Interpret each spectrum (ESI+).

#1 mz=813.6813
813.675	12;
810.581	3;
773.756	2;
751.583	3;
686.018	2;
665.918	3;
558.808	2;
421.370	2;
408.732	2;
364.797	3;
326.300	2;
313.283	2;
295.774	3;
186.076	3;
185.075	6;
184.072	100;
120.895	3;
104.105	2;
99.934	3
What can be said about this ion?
Fragments are those of a sphingomyelin. Mass fits SM 42:2;O2, C47H93N2O6P, as [M+H]+. Observed at 10.4 min.

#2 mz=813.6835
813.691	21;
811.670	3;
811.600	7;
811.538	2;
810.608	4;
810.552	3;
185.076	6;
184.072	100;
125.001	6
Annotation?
Main product ions: 184.072 C5H15NO4P+, 125.001 C2H6O4P+. Level 3: SM 42:2;O2 | C47H93N2O6P | [M+H]+. Observed at 11.0 min.

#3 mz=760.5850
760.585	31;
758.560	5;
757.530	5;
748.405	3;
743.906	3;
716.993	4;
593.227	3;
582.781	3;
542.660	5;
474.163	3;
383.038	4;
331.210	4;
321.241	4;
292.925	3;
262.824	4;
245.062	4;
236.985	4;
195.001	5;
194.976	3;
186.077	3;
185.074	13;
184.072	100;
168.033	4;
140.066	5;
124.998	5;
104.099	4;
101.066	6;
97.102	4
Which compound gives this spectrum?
Fragments: 184.072 C5H15NO4P+, 97.102 C7H13+. Lipid: PC 34:1 (C42H82NO8P, [M+H]+). Sum composition; the individual chains are not resolved. Observed at 11.6 min.

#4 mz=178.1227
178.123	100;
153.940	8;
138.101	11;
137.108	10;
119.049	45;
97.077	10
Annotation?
Ion formula C11H16NO+; adduct and structure open. Observed at 13.7 min.

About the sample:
Mass spectrometer: maXis
Run type: blank
Method: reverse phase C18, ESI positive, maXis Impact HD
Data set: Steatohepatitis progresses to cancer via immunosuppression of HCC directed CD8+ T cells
